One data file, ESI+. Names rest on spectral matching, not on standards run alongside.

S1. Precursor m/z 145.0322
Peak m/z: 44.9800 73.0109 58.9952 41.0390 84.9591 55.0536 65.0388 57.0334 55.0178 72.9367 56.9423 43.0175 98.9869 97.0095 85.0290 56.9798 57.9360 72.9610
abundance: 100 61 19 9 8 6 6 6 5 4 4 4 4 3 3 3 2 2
ann: [CHS+ (loss of C5H8O2)] [C3H5S+ (loss of C3H4O2)] [C2H3S+ (loss of C4H6O2)] [C3H5+ (loss of C3H4O2S)] - [C4H7+ (loss of C2H2O2S)] [C5H5+ (loss of CH4O2S)] [C3H5O+ (loss of C3H4OS)] [C3H3O+ (loss of C3H6OS)] - - - - - - - - -
Assignment: Ion formula C6H9O2S+; adduct and structure open. Estimated probability 1.00.
Possible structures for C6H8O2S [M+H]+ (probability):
  3-prop-2-enylsulfanylprop-2-enoic acid, C=CCSC=CC(=O)O (0.14)
  2-[(Z)-prop-1-enyl]sulfanylprop-2-enoic acid, C=C(SC=CC)C(=O)O (0.03)
  other (0.83)

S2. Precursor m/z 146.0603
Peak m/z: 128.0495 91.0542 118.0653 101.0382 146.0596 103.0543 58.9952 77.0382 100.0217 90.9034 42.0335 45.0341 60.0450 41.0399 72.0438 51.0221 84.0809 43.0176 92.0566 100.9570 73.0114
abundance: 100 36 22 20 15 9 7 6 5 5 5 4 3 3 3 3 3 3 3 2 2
ann: [C9H6N+ (loss of H2O)] [C7H7+ (loss of C2HNO)] [C8H8N+ (loss of CO)] [C8H5+ (loss of CH3NO)] [precursor] [C8H7+ (loss of HNCO)] - [C6H5+ (loss of C3H3NO)] - - [C2H4N+ (loss of C7H4O)] - - - - - - - - - -
Assignment: Ion formula C9H8NO+; adduct and structure open. Class: Isoquinolines and derivatives. Estimated probability 1.00.

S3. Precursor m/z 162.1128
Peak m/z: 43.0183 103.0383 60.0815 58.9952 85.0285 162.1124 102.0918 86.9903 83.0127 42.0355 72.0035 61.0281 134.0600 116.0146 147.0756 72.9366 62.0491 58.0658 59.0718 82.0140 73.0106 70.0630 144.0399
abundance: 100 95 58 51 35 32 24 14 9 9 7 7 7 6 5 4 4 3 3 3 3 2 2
ann: [C2H3O+ (loss of C5H13NO2)] [C4H7O3+ (loss of C3H9N)] [C3H10N+ (loss of C4H6O3)] - [C4H5O2+ (loss of C3H11NO)] [precursor] [C5H12NO+ (loss of C2H4O2)] - [C4H3O2+ (loss of C3H13NO)] - - [C2H5O2+ (loss of C5H11NO)] - - - - - - - - - - -
Assignment: Ion formula C7H16NO3+; adduct and structure open. Class: Organonitrogen compounds. Estimated probability 1.00.

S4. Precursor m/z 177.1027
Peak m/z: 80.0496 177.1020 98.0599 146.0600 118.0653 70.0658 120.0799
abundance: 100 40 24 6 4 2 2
ann: [C5H6N+ from *c1cccnc1] [precursor] [C5H8NO+ from *C1CCC(=O)N1C] [C9H8NO+ (loss of CH5N)] [C8H8N+ (loss of C2H5NO)] [C4H8N+ pyrrolinium (proline/pyrrolidine immonium)] [C8H10N+ (loss of C2H3NO)]
Assignment: cotinine, C10H12N2O, [M+H]+, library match (level 2). SMILES CN1C(=O)CCC1c1cccnc1. Belongs to Pyridines and derivatives. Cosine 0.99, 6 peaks.

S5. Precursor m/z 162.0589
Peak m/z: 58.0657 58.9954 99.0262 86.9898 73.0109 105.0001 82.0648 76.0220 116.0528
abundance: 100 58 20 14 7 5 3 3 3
ann: [C3H8N+ (loss of C3H4O2S)] [C2H3S+ (loss of C4H9NO2)] [C5H7S+ (loss of CH5NO2)] [C3H3OS+ (loss of C3H9NO)] [C3H5S+ (loss of C3H7NO2)] [C3H5O2S+ (loss of C3H7N)] - - -
Assignment: Likely formula C6H11NO2S ([M+H]+, ion C6H12NO2S+). Class: Carboxylic acids and derivatives. Estimated probability 1.00.
Possible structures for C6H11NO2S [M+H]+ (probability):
  CC1(C)NC(C(=O)O)CS1 (0.29)
  2-ethyl-1,3-thiazolidine-4-carboxylic acid, CCC1NC(C(=O)O)CS1 (0.24)
  6-methylthiomorpholine-3-carboxylic acid, CC1CNC(C(=O)O)CS1 (0.04)
  other (0.43)

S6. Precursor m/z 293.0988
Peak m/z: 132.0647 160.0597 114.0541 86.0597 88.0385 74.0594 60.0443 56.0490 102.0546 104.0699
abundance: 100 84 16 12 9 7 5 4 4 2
ann: [C5H10NO3+ (loss of C5H7NO5)] [C6H10NO4+ from *CCN(CC(=O)O)CC(=O)O] [C5H8NO2+ (loss of C5H9NO6)] [C4H8NO+] [C3H6NO2+] [C3H8NO+] [C2H6NO+] [C3H6N+] [C4H8NO2+ (loss of C6H9NO6)] [C4H10NO2+ (loss of C6H7NO6)]
Assignment: Putatively EDTA (C10H16N2O8, [M+H]+): O=C(O)CN(CCN(CC(=O)O)CC(=O)O)CC(=O)O. Class: Organic acids and derivatives / Carboxylic acids and derivatives. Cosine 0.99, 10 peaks.

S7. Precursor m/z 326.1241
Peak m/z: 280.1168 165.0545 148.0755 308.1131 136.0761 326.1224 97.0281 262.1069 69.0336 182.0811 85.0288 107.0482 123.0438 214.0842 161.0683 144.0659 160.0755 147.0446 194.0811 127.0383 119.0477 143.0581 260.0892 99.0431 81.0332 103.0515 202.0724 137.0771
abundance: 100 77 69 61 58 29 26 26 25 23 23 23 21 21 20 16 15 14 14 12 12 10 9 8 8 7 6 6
ann: [C14H18NO5+ (loss of CH2O2)] [C9H9O3+ (loss of C6H11NO4)] [C9H10NO+ (loss of C6H10O6)] [C15H18NO6+ (loss of H2O)] [C8H10NO+ (loss of C7H10O6)] [precursor] [C5H5O2+] [C14H16NO4+ (loss of CH2O2 + H2O)] [C4H5O+] [C9H12NO3+ (loss of C6H8O4)] [C4H5O2+] [C7H7O+] [C7H7O2+] [C10H14O5+•] - [C6H10NO3+ (loss of C9H10O4)] [C10H10NO+ (loss of C5H10O6)] [C9H7O2+ (loss of C6H13NO5)] [C10H12NO3+ (loss of C5H8O4)] [C6H7O3+ (loss of C9H13NO4)] - - - [C5H7O2+] [C5H5O+] - - -
Assignment: Ion formula C15H20NO7+; adduct and structure open. Class: Carboxylic acids and derivatives. Estimated probability 1.00.

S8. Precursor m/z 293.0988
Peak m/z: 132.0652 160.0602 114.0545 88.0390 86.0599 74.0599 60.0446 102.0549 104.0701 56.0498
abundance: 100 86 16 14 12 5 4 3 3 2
ann: [C5H10NO3+ (loss of C5H7NO5)] [C6H10NO4+ from *CCN(CC(=O)O)CC(=O)O] [C5H8NO2+ (loss of C5H9NO6)] [C3H6NO2+] [C4H8NO+] [C3H8NO+] [C2H6NO+] [C4H8NO2+ (loss of C6H9NO6)] [C4H10NO2+ (loss of C6H7NO6)] [C3H6N+]
Assignment: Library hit: EDTA; C10H16N2O8; [M+H]+; O=C(O)CN(CCN(CC(=O)O)CC(=O)O)CC(=O)O. (Organic acids and derivatives / Carboxylic acids and derivatives). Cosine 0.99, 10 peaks.

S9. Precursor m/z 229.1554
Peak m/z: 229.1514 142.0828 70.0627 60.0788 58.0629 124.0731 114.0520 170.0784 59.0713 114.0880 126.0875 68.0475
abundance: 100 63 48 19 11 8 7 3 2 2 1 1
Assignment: Unknown.

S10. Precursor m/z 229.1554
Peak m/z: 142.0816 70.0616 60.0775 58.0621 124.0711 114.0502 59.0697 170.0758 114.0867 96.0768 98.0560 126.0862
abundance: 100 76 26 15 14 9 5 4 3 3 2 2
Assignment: No annotation.

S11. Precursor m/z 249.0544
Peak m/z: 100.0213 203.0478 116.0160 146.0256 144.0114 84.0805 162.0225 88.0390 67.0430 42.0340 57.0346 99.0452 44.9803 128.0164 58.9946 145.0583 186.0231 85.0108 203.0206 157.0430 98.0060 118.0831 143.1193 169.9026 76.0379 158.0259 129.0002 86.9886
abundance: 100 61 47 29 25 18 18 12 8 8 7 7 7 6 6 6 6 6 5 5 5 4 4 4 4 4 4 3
ann: [C4H6NS+ (loss of C4H7NO5)] [C7H11N2O3S+ (loss of CH2O2)] [C4H6NOS+ (loss of C4H7NO4)] - [C5H6NO2S+ (loss of C3H7NO3)] [C5H10N+ (loss of C3H3NO5S)] [C5H8NO3S+ (loss of C3H5NO2)] [C3H6NO2+ (loss of C5H7NO3S)] - [C2H4N+] - - [CHS+] [C5H6NOS+ (loss of C3H7NO4)] [C2H3S+ (loss of C6H10N2O5)] - - [C4H5S+ (loss of C4H8N2O5)] - [C6H9N2OS+ (loss of C2H4O4)] [C4H4NS+ (loss of C4H9NO5)] - - - - - - -
Assignment: Likely formula C8H12N2O5S ([M+H]+, ion C8H13N2O5S+). Class: Carboxylic acids and derivatives. Estimated probability 0.95.
Possible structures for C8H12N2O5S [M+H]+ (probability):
  CC1(C(=O)O)NC(C(=O)NCC(=O)O)CS1 (in silico) (0.17)
  O=C(O)CNC(=O)C1CSCC(C(=O)O)N1 (in silico) (0.03)
  other (0.80)

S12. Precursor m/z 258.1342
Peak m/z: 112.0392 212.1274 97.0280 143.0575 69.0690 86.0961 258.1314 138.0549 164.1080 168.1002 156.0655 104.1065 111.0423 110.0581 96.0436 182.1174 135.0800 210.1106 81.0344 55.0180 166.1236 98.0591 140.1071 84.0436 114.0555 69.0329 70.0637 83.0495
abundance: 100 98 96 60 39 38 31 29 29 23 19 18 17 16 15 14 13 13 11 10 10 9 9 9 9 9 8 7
ann: [C5H6NO2+ (loss of C7H14O3)] [C11H18NO3+ (loss of CH2O2)] [C5H5O2+ (loss of C7H15NO3)] - [C5H9+ (loss of C7H11NO5)] [C5H12N+ (loss of C7H8O5)] [precursor] [C7H8NO2+ (loss of C5H12O3)] - - [C7H10NO3+ (loss of C5H10O2)] [C5H14NO+ (loss of C7H6O4)] - - [C5H6NO+ (loss of C7H14O4)] [C10H16NO2+ (loss of C2H4O3)] [C9H11O+ (loss of C3H9NO4)] - [C5H5O+ (loss of C7H15NO4)] [C3H3O+] - [C5H8NO+ (loss of C7H12O4)] [C8H14NO+ (loss of C4H6O4)] [C4H6NO+ (loss of C8H14O4)] [C5H8NO2+ (loss of C7H12O3)] [C4H5O+ (loss of C8H15NO4)] - [C5H7O+ (loss of C7H13NO4)]
Assignment: Ion formula C12H20NO5+; adduct and structure open. Class: Carboxylic acids and derivatives. Estimated probability 0.99.

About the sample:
Source: Homo sapiens
Acquired on: 6545 Q-TOF LC/MS
Dose: 15 uL injection
Study: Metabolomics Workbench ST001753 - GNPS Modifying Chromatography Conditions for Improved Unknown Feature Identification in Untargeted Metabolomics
Tags: GNPS
